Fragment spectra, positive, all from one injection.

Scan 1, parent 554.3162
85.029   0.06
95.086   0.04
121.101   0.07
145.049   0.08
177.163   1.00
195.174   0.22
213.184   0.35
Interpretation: Fragment formulas: 213.184 C13H25O2+, 177.163 C13H21+. Likely formula C25H44O12 ([M+NH4]+, ion C25H48NO12+). Eluted at 4.0 min.

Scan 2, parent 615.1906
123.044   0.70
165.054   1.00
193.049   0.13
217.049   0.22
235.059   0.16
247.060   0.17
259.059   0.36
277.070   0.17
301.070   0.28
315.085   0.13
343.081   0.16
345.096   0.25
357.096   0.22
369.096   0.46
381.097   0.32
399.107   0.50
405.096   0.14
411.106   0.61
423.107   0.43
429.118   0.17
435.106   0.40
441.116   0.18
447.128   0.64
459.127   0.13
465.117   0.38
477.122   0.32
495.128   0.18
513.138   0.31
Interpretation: Assigned ions: 465.117 C25H21O9+, 447.128 C22H23O10+, 435.106 C24H19O8+, 259.059 C14H11O5+, 165.054 C9H9O3+, 123.044 C7H7O2+. Likely formula C27H34O16 ([M+H]+, ion C27H35O16+). Eluted at 4.1 min.
Ranked candidates for C27H34O16 [M+H]+: O=C(CCc1ccc(O)c(O)c1)c1c(O)c(C2OC(CO)C(O)C(O)C2O)c(O)c(C2OC(CO)C(O)C(O)C2O)c1O (in silico): 13%; OCC1OC(c2c(O)c3c(c(C4OC(CO)C(O)C(O)C4O)c2O)OC(c2ccc(O)c(O)c2)C(O)C3)C(O)C(O)C1O: 10%; other: 77%

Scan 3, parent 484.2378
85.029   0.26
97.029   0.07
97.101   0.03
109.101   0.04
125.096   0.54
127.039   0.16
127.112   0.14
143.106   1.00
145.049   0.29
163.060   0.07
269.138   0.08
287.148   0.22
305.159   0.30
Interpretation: Main product ions: 305.159 C14H25O7+, 287.148 C14H23O6+, 145.049 C6H9O4+, 143.106 C8H15O2+, 125.096 C8H13O+, 85.029 C4H5O2+. Likely formula C20H34O12 ([M+NH4]+, ion C20H38NO12+). Eluted at 4.2 min.

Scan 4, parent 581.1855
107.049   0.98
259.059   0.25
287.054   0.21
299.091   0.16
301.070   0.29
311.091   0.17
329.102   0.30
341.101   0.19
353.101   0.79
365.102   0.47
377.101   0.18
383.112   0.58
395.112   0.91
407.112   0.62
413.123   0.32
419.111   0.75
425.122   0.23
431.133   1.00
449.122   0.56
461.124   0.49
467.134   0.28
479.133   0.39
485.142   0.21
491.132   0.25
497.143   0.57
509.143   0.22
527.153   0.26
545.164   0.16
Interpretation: Main product ions: 431.133 C22H23O9+, 107.049 C7H7O+. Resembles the [M+H-H2O]+ spectrum of 1-[2,4,6-Trihydroxy-3,5-bis(beta-D-glucopyranosyl)phenyl]-3-phenyl-1-propanone (O=C(CCc1ccccc1)c1c(O)c(C2OC(CO)C(O)C(O)C2O)c(O)c(C2OC(CO)C(O)C(O)C2O)c1O, m/z 565.1916); the precursor differs by +O. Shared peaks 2, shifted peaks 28. That gives C27H33O14+. Treat the relationship as a lead only. Eluted at 4.4 min.

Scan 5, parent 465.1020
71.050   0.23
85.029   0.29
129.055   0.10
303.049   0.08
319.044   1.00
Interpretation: Fragment formulas: 319.044 C15H11O8+, 85.029 C4H5O2+, 71.050 C4H7O+. Neutral formula C21H20O12 ([M+H]+); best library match Myricitrin, SMILES CC1OC(Oc2c(-c3cc(O)c(O)c(O)c3)oc3cc(O)cc(O)c3c2=O)C(O)C(O)C1O. Isomers are not excluded. Eluted at 4.5 min.

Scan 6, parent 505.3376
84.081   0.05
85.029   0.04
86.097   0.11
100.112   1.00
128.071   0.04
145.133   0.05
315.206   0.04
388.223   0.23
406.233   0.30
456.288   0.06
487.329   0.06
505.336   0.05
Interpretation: Fragment formulas: 406.233 C21H32N3O5+, 388.223 C21H30N3O4+, 100.112 C6H14N+. Likely formula C27H44N4O5 ([M+H]+, ion C27H45N4O5+). Likely class: Carboxylic acids and derivatives. Eluted at 4.5 min.
Ranked candidates for C27H44N4O5 [M+H]+: CNC(CC(C)C)C(=O)NC1C(=O)NC(CC(C)C)C(=O)NCC(O)c2ccc(cc2)OC1C(C)C (in silico): 8%; CCC(C)C1NC(=O)C(NC(=O)C(CC(C)C)NC)C(C(C)C)Oc2ccc(cc2)C(O)CNC1=O (in silico): 3%; other: 89%

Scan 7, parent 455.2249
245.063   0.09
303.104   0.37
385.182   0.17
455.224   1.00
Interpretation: Peaks explained: 385.182 C17H30NaO8+, 303.104 C11H20NaO8+, 245.063 C8H14NaO7+. Likely formula C21H36O9 ([M+Na]+, ion C21H36NaO9+). Eluted at 4.7 min.

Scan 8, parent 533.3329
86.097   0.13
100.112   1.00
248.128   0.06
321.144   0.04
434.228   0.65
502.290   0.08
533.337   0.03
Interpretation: Fragments: 502.290 C27H40N3O6+, 434.228 C22H32N3O6+, 100.112 C6H14N+, 86.097 C5H12N+. Likely formula C28H44N4O6 ([M+H]+, ion C28H45N4O6+). Eluted at 4.7 min.
Ranked candidates for C28H44N4O6 [M+H]+: CCC(C)C(NC)C(=O)NC1C(=O)NC(CC(C)C)C(=O)NC(C(=O)O)Cc2ccc(cc2)OC1C(C)C (in silico): 6%; CNC(CC(C)C)C(=O)NC1C(=O)NC(CC(C)C)C(=O)NC(C(=O)O)Cc2ccc(cc2)OC1C(C)C (in silico): 4%; other: 90%

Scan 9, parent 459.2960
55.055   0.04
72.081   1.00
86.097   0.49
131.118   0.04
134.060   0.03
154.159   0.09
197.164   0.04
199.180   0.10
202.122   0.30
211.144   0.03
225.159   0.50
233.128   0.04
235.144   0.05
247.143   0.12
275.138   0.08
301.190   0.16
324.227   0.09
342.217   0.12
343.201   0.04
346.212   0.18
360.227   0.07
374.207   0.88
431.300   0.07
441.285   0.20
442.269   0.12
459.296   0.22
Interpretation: Assigned ions: 374.207 C20H28N3O4+, 225.159 C12H21N2O2+, 86.097 C5H12N+, 72.081 C4H10N+. Likely formula C25H38N4O4 ([M+H]+, ion C25H39N4O4+). Eluted at 4.7 min.
Ranked candidates for C25H38N4O4 [M+H]+: CC(C)CC(N)C(=O)NC1C(=O)NC(C(C)C)C(=O)NC=Cc2ccc(cc2)OC1C(C)C (in silico): 10%; CC(C)CC1NC(=O)C(NC(=O)C(N)C(C)C)C(C(C)C)Oc2ccc(cc2)C=CNC1=O (in silico): 4%; other: 86%

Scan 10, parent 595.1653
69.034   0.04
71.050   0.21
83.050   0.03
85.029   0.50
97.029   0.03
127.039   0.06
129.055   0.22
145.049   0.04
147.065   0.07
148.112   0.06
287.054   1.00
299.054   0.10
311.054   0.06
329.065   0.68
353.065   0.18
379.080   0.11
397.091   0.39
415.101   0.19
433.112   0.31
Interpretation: Peaks explained: 329.065 C17H13O7+, 287.054 C15H11O6+, 85.029 C4H5O2+. Composition C27H31O15+; not identified further. Eluted at 4.8 min.

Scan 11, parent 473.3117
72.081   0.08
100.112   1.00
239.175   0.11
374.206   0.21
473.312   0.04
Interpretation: Peaks explained: 374.206 C20H28N3O4+, 239.175 C13H23N2O2+, 100.112 C6H14N+. Likely formula C26H40N4O4 ([M+H]+, ion C26H41N4O4+). Eluted at 4.8 min.
Ranked candidates for C26H40N4O4 [M+H]+: CNC(CC(C)C)C(=O)NC1C(=O)NC(C(C)C)C(=O)NC=Cc2ccc(cc2)OC1C(C)C: 9%; CCC(C)C(NC)C(=O)NC1C(=O)NC(C(C)C)C(=O)NC=Cc2ccc(cc2)OC1C(C)C (in silico): 7%; other: 84%

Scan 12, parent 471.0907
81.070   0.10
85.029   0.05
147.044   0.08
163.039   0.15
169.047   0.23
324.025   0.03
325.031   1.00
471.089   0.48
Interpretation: The precursor loses C6H10O4 (an anhydro-deoxyhexose) to 325.031. Tentative: quercitrin (C21H20O11, [M+Na]+), CC1OC(Oc2c(-c3ccc(O)c(O)c3)oc3cc(O)cc(O)c3c2=O)C(O)C(O)C1O, or a close isomer. Class: Flavonoids. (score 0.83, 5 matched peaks). Eluted at 4.8 min.

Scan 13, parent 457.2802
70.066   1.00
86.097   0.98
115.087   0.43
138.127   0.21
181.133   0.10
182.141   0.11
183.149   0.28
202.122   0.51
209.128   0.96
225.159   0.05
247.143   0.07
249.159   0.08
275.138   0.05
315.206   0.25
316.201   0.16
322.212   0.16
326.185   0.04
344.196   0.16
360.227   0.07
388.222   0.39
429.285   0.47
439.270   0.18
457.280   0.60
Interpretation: Fragment formulas: 209.128 C11H17N2O2+, 202.122 C13H16NO+, 86.097 C5H12N+, 70.066 C4H8N+. Likely formula C25H36N4O4 ([M+H]+, ion C25H37N4O4+). Likely class: Carboxylic acids and derivatives. Eluted at 4.9 min.

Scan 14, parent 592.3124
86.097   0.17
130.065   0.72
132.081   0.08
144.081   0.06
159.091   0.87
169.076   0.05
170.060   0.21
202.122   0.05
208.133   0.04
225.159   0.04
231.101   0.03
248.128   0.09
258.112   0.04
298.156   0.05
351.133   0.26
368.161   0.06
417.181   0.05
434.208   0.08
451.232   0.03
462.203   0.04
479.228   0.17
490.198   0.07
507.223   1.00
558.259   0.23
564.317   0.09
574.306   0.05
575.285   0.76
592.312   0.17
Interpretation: Fragment formulas: 507.223 C27H31N4O6+, 159.091 C10H11N2+. Likely formula C32H41N5O6 ([M+H]+, ion C32H42N5O6+). Likely class: Carboxylic acids and derivatives. Eluted at 4.9 min.

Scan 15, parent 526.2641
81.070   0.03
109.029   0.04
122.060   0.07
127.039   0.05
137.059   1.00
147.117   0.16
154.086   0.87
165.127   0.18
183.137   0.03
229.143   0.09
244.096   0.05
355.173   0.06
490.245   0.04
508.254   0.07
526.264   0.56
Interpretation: Fragments: 165.127 C11H17O+, 154.086 C8H12NO2+, 147.117 C11H15+, 137.059 C8H9O2+. Best ion formula, uncertain: C26H40NO10+. Eluted at 4.9 min.

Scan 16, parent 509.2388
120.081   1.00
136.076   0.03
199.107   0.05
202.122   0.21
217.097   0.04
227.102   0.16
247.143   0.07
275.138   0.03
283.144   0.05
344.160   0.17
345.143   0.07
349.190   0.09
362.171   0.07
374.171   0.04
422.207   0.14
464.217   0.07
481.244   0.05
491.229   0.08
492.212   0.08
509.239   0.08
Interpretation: Main product ions: 202.122 C13H16NO+, 120.081 C8H10N+. Composition C27H33N4O6+; not identified further. Likely class: Carboxylic acids and derivatives. Eluted at 5.0 min.

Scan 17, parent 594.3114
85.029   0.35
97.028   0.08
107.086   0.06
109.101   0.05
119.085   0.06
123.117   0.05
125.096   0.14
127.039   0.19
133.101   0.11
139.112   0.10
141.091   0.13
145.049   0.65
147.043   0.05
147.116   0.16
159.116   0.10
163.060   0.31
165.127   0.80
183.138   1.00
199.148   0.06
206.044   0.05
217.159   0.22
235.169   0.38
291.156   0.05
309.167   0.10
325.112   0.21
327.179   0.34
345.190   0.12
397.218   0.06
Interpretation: Peaks explained: 235.169 C15H23O2+, 183.138 C11H19O2+, 165.127 C11H17O+, 145.049 C6H9O4+. Likely formula C27H44O13 ([M+NH4]+, ion C27H48NO13+). Eluted at 5.0 min.

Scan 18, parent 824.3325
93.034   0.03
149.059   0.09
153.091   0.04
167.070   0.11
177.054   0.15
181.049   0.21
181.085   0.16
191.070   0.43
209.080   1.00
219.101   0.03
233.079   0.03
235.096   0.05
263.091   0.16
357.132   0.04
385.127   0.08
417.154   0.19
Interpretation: Main product ions: 209.080 C11H13O4+, 191.070 C11H11O3+. Likely formula C39H50O18 ([M+NH4]+, ion C39H54NO18+). Likely class: Lignan glycosides. Eluted at 5.0 min.
Ranked candidates for C39H50O18 [M+NH4]+: COc1cc(C2OCC3C(c4cc(OC)c(OC(CO)C(O)c5cc(OC)c(OC6OC(CO)C(O)C(O)C6O)c(OC)c5)c(OC)c4)OCC23)cc(OC)c1O: 9%; COc1cc(C(O)C(CO)Oc2c(OC)cc(C3OCC4C(c5cc(OC)c(OC6OC(CO)C(O)C(O)C6O)c(OC)c5)OCC34)cc2OC)cc(OC)c1O: 7%; other: 84%

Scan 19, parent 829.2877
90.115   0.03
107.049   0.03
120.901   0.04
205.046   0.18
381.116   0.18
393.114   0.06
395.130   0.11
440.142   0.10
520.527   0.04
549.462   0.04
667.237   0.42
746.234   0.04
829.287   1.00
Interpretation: Fragment formulas: 393.114 C26H17O4+, 381.116 C16H22NaO9+, 205.046 C9H10NaO4+, 107.049 C7H7O+. Likely formula C39H50O18 ([M+Na]+, ion C39H50NaO18+). Likely class: Lignan glycosides. Eluted at 5.0 min.
Ranked candidates for C39H50O18 [M+Na]+: COc1cc(C2OCC3C(c4cc(OC)c(OC(CO)C(O)c5cc(OC)c(OC6OC(CO)C(O)C(O)C6O)c(OC)c5)c(OC)c4)OCC23)cc(OC)c1O: 29%; COc1cc(C(O)C(CO)Oc2c(OC)cc(C3OCC4C(c5cc(OC)c(OC6OC(CO)C(O)C(O)C6O)c(OC)c5)OCC34)cc2OC)cc(OC)c1O: 7%; COc1cc(C2OCC3C(c4cc(OC)c(OC(CO)C(O)c5ccc(OC)c(OC6OC(CO)C(O)C(O)C6O)c5OC)c(OC)c4)OCC23)cc(OC)c1O (in silico): 3%; other: 61%

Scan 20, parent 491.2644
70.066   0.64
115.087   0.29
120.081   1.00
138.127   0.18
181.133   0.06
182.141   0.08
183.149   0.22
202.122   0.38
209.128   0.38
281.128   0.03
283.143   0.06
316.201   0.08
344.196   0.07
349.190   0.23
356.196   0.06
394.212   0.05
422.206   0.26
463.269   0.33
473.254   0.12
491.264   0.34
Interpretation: Assigned ions: 202.122 C13H16NO+, 120.081 C8H10N+, 70.066 C4H8N+. Likely formula C28H34N4O4 ([M+H]+, ion C28H35N4O4+). Likely class: Carboxylic acids and derivatives. Eluted at 5.0 min.
Ranked candidates for C28H34N4O4 [M+H]+: CC(C)C1Oc2ccc(cc2)C=CNC(=O)C(Cc2ccccc2)NC(=O)C1NC(=O)C1CCCN1 (in silico): 13%; other: 87%

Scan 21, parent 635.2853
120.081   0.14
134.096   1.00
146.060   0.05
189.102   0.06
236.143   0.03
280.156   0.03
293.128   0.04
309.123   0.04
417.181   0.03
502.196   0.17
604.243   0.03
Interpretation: Assigned ions: 502.196 C28H28N3O6+, 134.096 C9H12N+, 120.081 C8H10N+. Likely formula C37H38N4O6 ([M+H]+, ion C37H39N4O6+). Likely class: Carboxylic acids and derivatives. Eluted at 5.0 min.
Ranked candidates for C37H38N4O6 [M+H]+: CNC(Cc1ccccc1)C(=O)NC1C(O)=NC(Cc2ccccc2)C(O)=NC(C(=O)O)Cc2ccc(cc2)OC1c1ccccc1 (in silico): 14%; other: 86%

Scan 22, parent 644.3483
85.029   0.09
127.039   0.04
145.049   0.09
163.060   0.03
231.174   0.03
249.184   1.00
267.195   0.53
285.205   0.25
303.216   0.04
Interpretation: Assigned ions: 267.195 C16H27O3+, 249.184 C16H25O2+. Likely formula C28H50O15 ([M+NH4]+, ion C28H54NO15+). Likely class: Fatty Acyls. Eluted at 5.1 min.

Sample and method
Source: Ceanothus americanus
Instrument: Orbitrap Fusion
Run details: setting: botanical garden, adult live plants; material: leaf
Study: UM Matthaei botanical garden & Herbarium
